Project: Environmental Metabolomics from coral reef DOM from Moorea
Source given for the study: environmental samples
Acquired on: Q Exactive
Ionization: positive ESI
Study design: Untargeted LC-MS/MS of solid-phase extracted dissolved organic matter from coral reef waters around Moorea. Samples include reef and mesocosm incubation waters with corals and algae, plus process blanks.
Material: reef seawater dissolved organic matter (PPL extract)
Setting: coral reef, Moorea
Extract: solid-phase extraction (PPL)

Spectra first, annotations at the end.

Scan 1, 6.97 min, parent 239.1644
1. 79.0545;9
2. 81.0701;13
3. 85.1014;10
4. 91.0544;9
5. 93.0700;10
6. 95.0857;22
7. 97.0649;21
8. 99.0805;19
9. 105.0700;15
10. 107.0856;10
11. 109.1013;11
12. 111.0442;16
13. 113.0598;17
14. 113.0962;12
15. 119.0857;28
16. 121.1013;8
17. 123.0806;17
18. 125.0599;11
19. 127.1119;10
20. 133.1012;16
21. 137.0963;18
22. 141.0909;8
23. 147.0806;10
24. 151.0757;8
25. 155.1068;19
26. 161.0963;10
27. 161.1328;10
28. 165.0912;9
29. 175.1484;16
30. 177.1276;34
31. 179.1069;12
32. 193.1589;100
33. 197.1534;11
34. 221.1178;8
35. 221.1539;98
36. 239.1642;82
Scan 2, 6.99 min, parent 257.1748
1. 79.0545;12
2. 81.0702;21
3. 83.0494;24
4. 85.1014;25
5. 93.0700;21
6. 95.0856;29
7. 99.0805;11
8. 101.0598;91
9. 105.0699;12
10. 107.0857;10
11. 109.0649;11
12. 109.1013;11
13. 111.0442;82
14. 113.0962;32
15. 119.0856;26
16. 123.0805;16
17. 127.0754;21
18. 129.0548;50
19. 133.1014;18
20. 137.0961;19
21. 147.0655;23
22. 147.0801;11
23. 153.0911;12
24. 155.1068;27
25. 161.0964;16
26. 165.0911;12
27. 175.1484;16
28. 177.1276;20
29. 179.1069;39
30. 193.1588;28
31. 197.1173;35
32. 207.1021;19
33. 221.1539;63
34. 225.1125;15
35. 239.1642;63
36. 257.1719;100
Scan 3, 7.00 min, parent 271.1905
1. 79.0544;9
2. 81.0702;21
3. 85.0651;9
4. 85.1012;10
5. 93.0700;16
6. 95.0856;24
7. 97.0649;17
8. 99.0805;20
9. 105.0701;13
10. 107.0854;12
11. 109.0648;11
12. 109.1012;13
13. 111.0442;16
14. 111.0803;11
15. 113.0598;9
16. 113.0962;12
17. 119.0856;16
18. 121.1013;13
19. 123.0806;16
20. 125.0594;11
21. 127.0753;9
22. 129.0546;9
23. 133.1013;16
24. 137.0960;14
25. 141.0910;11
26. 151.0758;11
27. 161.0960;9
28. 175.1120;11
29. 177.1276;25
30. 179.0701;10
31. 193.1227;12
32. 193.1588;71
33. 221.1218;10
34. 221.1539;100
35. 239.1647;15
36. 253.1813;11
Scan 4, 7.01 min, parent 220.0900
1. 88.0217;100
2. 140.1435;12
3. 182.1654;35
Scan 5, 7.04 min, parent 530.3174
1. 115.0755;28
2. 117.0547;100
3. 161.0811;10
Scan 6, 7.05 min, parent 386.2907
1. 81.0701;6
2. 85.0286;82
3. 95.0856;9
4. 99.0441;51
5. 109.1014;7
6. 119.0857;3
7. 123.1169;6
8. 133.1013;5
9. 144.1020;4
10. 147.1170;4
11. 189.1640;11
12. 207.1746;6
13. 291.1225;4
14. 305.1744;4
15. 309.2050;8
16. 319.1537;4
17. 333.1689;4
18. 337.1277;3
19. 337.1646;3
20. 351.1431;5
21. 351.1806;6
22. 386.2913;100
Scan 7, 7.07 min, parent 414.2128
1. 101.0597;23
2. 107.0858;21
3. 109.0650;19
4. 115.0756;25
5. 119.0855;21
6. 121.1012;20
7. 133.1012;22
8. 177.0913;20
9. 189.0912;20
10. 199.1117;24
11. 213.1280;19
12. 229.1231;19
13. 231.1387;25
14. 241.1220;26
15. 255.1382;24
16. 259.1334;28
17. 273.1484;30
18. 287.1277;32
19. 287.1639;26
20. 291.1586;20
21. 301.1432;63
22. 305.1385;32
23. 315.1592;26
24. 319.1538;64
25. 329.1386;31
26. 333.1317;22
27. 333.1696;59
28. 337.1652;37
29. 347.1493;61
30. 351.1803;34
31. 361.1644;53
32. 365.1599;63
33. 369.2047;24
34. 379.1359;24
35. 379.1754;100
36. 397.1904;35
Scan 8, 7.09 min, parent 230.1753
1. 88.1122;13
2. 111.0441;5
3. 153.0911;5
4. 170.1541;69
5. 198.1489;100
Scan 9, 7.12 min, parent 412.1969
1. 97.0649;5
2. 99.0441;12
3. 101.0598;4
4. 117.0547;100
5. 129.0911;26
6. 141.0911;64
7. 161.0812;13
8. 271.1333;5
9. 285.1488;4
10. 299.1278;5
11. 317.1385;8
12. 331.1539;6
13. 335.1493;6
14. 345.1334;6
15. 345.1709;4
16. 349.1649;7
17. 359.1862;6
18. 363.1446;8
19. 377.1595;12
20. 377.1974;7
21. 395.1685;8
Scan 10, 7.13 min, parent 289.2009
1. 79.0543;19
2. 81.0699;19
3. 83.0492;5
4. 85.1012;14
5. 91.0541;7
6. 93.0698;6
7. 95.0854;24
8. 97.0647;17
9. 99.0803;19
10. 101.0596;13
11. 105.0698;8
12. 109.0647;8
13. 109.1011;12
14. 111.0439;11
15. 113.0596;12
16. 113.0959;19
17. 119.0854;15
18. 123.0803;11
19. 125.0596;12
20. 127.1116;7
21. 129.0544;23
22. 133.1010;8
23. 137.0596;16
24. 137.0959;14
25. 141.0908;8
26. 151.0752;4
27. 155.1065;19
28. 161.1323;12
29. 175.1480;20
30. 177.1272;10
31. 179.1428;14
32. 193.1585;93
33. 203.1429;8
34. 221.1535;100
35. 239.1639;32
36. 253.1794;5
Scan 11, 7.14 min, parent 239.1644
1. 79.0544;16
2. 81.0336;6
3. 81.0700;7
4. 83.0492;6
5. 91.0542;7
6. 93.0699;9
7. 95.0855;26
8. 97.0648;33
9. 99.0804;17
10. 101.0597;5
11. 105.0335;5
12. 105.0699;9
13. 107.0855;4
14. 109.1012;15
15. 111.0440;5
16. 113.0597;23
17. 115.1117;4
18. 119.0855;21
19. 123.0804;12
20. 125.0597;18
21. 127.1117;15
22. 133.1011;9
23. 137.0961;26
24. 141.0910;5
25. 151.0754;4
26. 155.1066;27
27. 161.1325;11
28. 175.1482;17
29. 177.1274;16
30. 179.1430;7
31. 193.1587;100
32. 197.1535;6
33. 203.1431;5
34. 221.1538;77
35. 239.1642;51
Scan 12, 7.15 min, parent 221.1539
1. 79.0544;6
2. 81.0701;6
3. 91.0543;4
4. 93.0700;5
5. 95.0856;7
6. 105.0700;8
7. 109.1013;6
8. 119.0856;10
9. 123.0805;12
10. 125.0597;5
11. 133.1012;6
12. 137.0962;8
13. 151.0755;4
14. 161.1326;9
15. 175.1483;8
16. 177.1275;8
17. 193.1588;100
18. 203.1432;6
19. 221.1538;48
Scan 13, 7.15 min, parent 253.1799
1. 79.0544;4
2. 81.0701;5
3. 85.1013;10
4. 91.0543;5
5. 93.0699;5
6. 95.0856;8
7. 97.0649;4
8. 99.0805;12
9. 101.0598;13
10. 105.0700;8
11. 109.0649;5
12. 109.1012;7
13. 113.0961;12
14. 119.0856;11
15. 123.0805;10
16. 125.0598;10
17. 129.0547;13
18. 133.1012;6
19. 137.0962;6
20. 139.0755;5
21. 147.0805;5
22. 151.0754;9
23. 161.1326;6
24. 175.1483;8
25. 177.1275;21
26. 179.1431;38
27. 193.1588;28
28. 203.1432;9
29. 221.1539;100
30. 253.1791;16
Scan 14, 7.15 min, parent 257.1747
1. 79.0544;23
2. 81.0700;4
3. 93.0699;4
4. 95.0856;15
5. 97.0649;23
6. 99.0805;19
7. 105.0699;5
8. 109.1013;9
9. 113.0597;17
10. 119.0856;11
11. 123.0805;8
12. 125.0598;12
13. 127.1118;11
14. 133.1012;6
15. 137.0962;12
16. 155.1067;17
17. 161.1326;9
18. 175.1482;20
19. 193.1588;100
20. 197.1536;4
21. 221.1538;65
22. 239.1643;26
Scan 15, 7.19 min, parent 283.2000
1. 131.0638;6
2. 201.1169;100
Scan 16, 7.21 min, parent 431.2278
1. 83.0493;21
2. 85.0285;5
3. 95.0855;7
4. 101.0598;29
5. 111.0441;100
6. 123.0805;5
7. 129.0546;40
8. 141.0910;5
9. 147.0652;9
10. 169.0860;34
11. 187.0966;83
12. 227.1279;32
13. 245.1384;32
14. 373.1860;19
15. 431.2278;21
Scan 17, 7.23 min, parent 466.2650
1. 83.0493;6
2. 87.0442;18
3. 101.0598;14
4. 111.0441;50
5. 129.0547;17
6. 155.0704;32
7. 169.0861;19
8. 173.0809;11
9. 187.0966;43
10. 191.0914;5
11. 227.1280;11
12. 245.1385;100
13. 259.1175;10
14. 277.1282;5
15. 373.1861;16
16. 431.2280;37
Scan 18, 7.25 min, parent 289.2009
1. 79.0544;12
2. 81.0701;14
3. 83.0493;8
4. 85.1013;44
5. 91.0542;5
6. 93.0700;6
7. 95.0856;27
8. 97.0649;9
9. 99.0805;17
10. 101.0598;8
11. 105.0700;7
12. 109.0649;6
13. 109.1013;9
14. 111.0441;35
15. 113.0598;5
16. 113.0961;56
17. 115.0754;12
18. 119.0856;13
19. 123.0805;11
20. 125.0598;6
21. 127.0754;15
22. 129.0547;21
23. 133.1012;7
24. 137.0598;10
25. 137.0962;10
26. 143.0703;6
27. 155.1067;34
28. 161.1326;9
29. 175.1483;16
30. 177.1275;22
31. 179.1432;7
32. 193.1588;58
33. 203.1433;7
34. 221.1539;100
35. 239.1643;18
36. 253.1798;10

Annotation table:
1 (239.1644): Composition C14H23O3+; not identified further.
Peak formulas, by exact mass: 239.1642: C14H23O3+ precursor; 221.1539: C14H21O2+; 197.1534: C12H21O2+; 193.1589: C13H21O+; 179.1069: C11H15O2+; 177.1276: C12H17O+; 175.1484: C13H19+; 165.0912: C10H13O2+; 161.1328: C12H17+; 161.0963: C11H13O+; 155.1068: C9H15O2+; 151.0757: C9H11O2+; 141.0909: C8H13O2+; 137.0963: C9H13O+; 133.1012: C10H13+; 127.1119: C8H15O+; 125.0599: C7H9O2+; 123.0806: C8H11O+; 121.1013: C9H13+; 119.0857: C9H11+; 113.0962: C7H13O+; 113.0598: C6H9O2+; 111.0442: C6H7O2+; 109.1013: C8H13+; 107.0856: C8H11+; 105.0700: C8H9+; 99.0805: C6H11O+; 97.0649: C6H9O+; 95.0857: C7H11+; 93.0700: C7H9+; 91.0544: C7H7+; 85.1014: C6H13+; 81.0701: C6H9+; 79.0545: C6H7+
2 (257.1748): Unassigned.
3 (271.1905): Likely formula C15H26O4 ([M+H]+, ion C15H27O4+).
Peak formulas, by exact mass: 239.1647: C14H23O3+; 221.1539: C14H21O2+; 193.1588: C13H21O+; 193.1227: C12H17O2+; 177.1276: C12H17O+; 175.1120: C12H15O+; 141.0910: C8H13O2+; 137.0960: C9H13O+; 133.1013: C10H13+; 129.0546: C6H9O3+; 127.0753: C7H11O2+; 125.0594: C7H9O2+; 123.0806: C8H11O+; 121.1013: C9H13+; 119.0856: C9H11+; 113.0962: C7H13O+; 113.0598: C6H9O2+; 111.0803: C7H11O+; 111.0442: C6H7O2+; 109.1012: C8H13+; 109.0648: C7H9O+; 107.0854: C8H11+; 105.0701: C8H9+; 99.0805: C6H11O+; 97.0649: C6H9O+; 95.0856: C7H11+; 93.0700: C7H9+; 85.1012: C6H13+; 85.0651: C5H9O+; 81.0702: C6H9+; 79.0544: C6H7+
4 (220.0900): No annotation.
5 (530.3174): Likely formula C23H44O12 ([M+NH4]+, ion C23H48NO12+). Class: Carboxylic acids and derivatives. Confidence 0.95.
Peak formulas, by exact mass: 161.0811: C7H13O4+; 117.0547: C5H9O3+; 115.0755: C6H11O2+
Possible structures (probability): 0.39 C=COCCOCCOCCOCCOCCOCCOCCOCCOCCOCC(=O)OC as [M+NH4]+; 0.03 COC(=O)COCCOCCOCCOCCOCCOCCOCCOCCOCCOCCN as [M+H]+; 0.03 COC(=O)COCCOCCOCCOCCOCCOCCOCCOCC(=O)OC(C)(C)C as [M+NH4]+; 0.55 something else
6 (386.2907): CAR 14:1;O, C21H39NO5, [M+H]+; acylcarnitine by its class-specific fragments.
Peak formulas, by exact mass: 386.2913: C21H40NO5+ precursor; 207.1746: C14H23O+; 189.1640: C14H21+; 147.1170: C11H15+; 144.1020: C7H14NO2+; 133.1013: C10H13+; 123.1169: C9H15+; 119.0857: C9H11+; 109.1014: C8H13+; 99.0441: C5H7O2+; 95.0856: C7H11+; 85.0286: C4H5O2+; 81.0701: C6H9+
7 (414.2128): Likely formula C20H28O8 ([M+NH4]+, ion C20H32NO8+).
Peak formulas, by exact mass: 379.1754: C20H27O7+; 365.1599: C19H25O7+; 361.1644: C20H25O6+; 351.1803: C19H27O6+; 347.1493: C19H23O6+; 337.1652: C18H25O6+; 333.1696: C19H25O5+; 329.1386: C19H21O5+; 319.1538: C18H23O5+; 315.1592: C19H23O4+; 305.1385: C17H21O5+; 301.1432: C18H21O4+; 291.1586: C17H23O4+; 287.1639: C18H23O3+; 287.1277: C17H19O4+; 273.1484: C17H21O3+; 255.1382: C17H19O2+; 231.1387: C15H19O2+; 213.1280: C15H17O+; 199.1117: C14H15O+; 189.0912: C12H13O2+; 177.0913: C11H13O2+; 133.1012: C10H13+; 121.1012: C9H13+; 119.0855: C9H11+; 115.0756: C6H11O2+; 109.0650: C7H9O+; 107.0858: C8H11+; 101.0597: C5H9O2+
8 (230.1753): Likely formula C12H23NO3 ([M+H]+, ion C12H24NO3+). Class: Fatty Acyls.
Peak formulas, by exact mass: 198.1489: C11H20NO2+; 170.1541: C10H20NO+; 153.0911: C9H13O2+; 111.0441: C6H7O2+; 88.1122: C5H14N+
9 (412.1969): Likely formula C20H26O8 ([M+NH4]+, ion C20H30NO8+). Confidence 0.98.
Peak formulas, by exact mass: 377.1595: C20H25O7+; 363.1446: C19H23O7+; 349.1649: C19H25O6+; 345.1334: C19H21O6+; 335.1493: C18H23O6+; 331.1539: C19H23O5+; 317.1385: C18H21O5+; 299.1278: C18H19O4+; 285.1488: C18H21O3+; 271.1333: C17H19O3+; 161.0812: C7H13O4+; 141.0911: C8H13O2+; 129.0911: C7H13O2+; 117.0547: C5H9O3+; 101.0598: C5H9O2+; 99.0441: C5H7O2+; 97.0649: C6H9O+
10 (289.2009): Likely formula C15H28O5 ([M+H]+, ion C15H29O5+).
Peak formulas, by exact mass: 253.1794: C15H25O3+; 239.1639: C14H23O3+; 221.1535: C14H21O2+; 203.1429: C14H19O+; 193.1585: C13H21O+; 179.1428: C12H19O+; 177.1272: C12H17O+; 175.1480: C13H19+; 161.1323: C12H17+; 155.1065: C9H15O2+; 151.0752: C9H11O2+; 141.0908: C8H13O2+; 137.0959: C9H13O+; 137.0596: C8H9O2+; 133.1010: C10H13+; 129.0544: C6H9O3+; 127.1116: C8H15O+; 125.0596: C7H9O2+; 123.0803: C8H11O+; 119.0854: C9H11+; 113.0959: C7H13O+; 113.0596: C6H9O2+; 111.0439: C6H7O2+; 109.1011: C8H13+; 109.0647: C7H9O+; 105.0698: C8H9+; 101.0596: C5H9O2+; 99.0803: C6H11O+; 97.0647: C6H9O+; 95.0854: C7H11+; 93.0698: C7H9+; 91.0541: C7H7+; 85.1012: C6H13+; 83.0492: C5H7O+; 81.0699: C6H9+; 79.0543: C6H7+
11 (239.1644): Composition C14H23O3+; not identified further. Confidence 1.00.
Peak formulas, by exact mass: 239.1642: C14H23O3+ precursor; 221.1538: C14H21O2+; 203.1431: C14H19O+; 197.1535: C12H21O2+; 193.1587: C13H21O+; 179.1430: C12H19O+; 177.1274: C12H17O+; 175.1482: C13H19+; 161.1325: C12H17+; 155.1066: C9H15O2+; 151.0754: C9H11O2+; 141.0910: C8H13O2+; 137.0961: C9H13O+; 133.1011: C10H13+; 127.1117: C8H15O+; 125.0597: C7H9O2+; 123.0804: C8H11O+; 119.0855: C9H11+; 115.1117: C7H15O+; 113.0597: C6H9O2+; 111.0440: C6H7O2+; 109.1012: C8H13+; 107.0855: C8H11+; 105.0699: C8H9+; 105.0335: C7H5O+; 101.0597: C5H9O2+; 99.0804: C6H11O+; 97.0648: C6H9O+; 95.0855: C7H11+; 93.0699: C7H9+; 91.0542: C7H7+; 83.0492: C5H7O+; 81.0700: C6H9+; 81.0336: C5H5O+; 79.0544: C6H7+
12 (221.1539): Composition C14H21O2+; not identified further. Confidence 1.00.
Peak formulas, by exact mass: 221.1538: C14H21O2+ precursor; 203.1432: C14H19O+; 193.1588: C13H21O+; 177.1275: C12H17O+; 175.1483: C13H19+; 161.1326: C12H17+; 151.0755: C9H11O2+; 137.0962: C9H13O+; 133.1012: C10H13+; 125.0597: C7H9O2+; 123.0805: C8H11O+; 119.0856: C9H11+; 109.1013: C8H13+; 105.0700: C8H9+; 95.0856: C7H11+; 93.0700: C7H9+; 91.0543: C7H7+; 81.0701: C6H9+; 79.0544: C6H7+
13 (253.1799): Likely formula C15H24O3 ([M+H]+, ion C15H25O3+). Class: Fatty Acyls.
Peak formulas, by exact mass: 253.1791: C15H25O3+ precursor; 221.1539: C14H21O2+; 203.1432: C14H19O+; 193.1588: C13H21O+; 179.1431: C12H19O+; 177.1275: C12H17O+; 175.1483: C13H19+; 161.1326: C12H17+; 151.0754: C9H11O2+; 139.0755: C8H11O2+; 137.0962: C9H13O+; 133.1012: C10H13+; 129.0547: C6H9O3+; 125.0598: C7H9O2+; 123.0805: C8H11O+; 119.0856: C9H11+; 113.0961: C7H13O+; 109.1012: C8H13+; 109.0649: C7H9O+; 105.0700: C8H9+; 101.0598: C5H9O2+; 99.0805: C6H11O+; 97.0649: C6H9O+; 95.0856: C7H11+; 93.0699: C7H9+; 91.0543: C7H7+; 85.1013: C6H13+; 81.0701: C6H9+; 79.0544: C6H7+
14 (257.1747): Composition C14H25O4+; not identified further. Confidence 1.00.
Peak formulas, by exact mass: 239.1643: C14H23O3+; 221.1538: C14H21O2+; 197.1536: C12H21O2+; 193.1588: C13H21O+; 175.1482: C13H19+; 161.1326: C12H17+; 155.1067: C9H15O2+; 137.0962: C9H13O+; 133.1012: C10H13+; 127.1118: C8H15O+; 125.0598: C7H9O2+; 123.0805: C8H11O+; 119.0856: C9H11+; 113.0597: C6H9O2+; 109.1013: C8H13+; 105.0699: C8H9+; 99.0805: C6H11O+; 97.0649: C6H9O+; 95.0856: C7H11+; 93.0699: C7H9+; 81.0700: C6H9+; 79.0544: C6H7+
15 (283.2000): Unknown.
16 (431.2278): Composition C21H35O9+; not identified further.
Peak formulas, by exact mass: 431.2278: C21H35O9+ precursor; 373.1860: C18H29O8+; 245.1384: C12H21O5+; 227.1279: C12H19O4+; 187.0966: C9H15O4+; 169.0860: C9H13O3+; 147.0652: C6H11O4+; 141.0910: C8H13O2+; 129.0546: C6H9O3+; 123.0805: C8H11O+; 111.0441: C6H7O2+; 101.0598: C5H9O2+; 95.0855: C7H11+; 85.0285: C4H5O2+; 83.0493: C5H7O+
17 (466.2650): Likely formula C21H36O10 ([M+NH4]+, ion C21H40NO10+).
Peak formulas, by exact mass: 431.2280: C21H35O9+; 373.1861: C18H29O8+; 277.1282: C12H21O7+; 259.1175: C12H19O6+; 245.1385: C12H21O5+; 227.1280: C12H19O4+; 191.0914: C8H15O5+; 187.0966: C9H15O4+; 173.0809: C8H13O4+; 169.0861: C9H13O3+; 155.0704: C8H11O3+; 129.0547: C6H9O3+; 111.0441: C6H7O2+; 101.0598: C5H9O2+; 87.0442: C4H7O2+; 83.0493: C5H7O+
18 (289.2009): Likely formula C15H28O5 ([M+H]+, ion C15H29O5+).
Peak formulas, by exact mass: 253.1798: C15H25O3+; 239.1643: C14H23O3+; 221.1539: C14H21O2+; 203.1433: C14H19O+; 193.1588: C13H21O+; 179.1432: C12H19O+; 177.1275: C12H17O+; 175.1483: C13H19+; 161.1326: C12H17+; 155.1067: C9H15O2+; 143.0703: C7H11O3+; 137.0962: C9H13O+; 137.0598: C8H9O2+; 133.1012: C10H13+; 129.0547: C6H9O3+; 127.0754: C7H11O2+; 125.0598: C7H9O2+; 123.0805: C8H11O+; 119.0856: C9H11+; 115.0754: C6H11O2+; 113.0961: C7H13O+; 113.0598: C6H9O2+; 111.0441: C6H7O2+; 109.1013: C8H13+; 109.0649: C7H9O+; 105.0700: C8H9+; 101.0598: C5H9O2+; 99.0805: C6H11O+; 97.0649: C6H9O+; 95.0856: C7H11+; 93.0700: C7H9+; 91.0542: C7H7+; 85.1013: C6H13+; 83.0493: C5H7O+; 81.0701: C6H9+; 79.0544: C6H7+
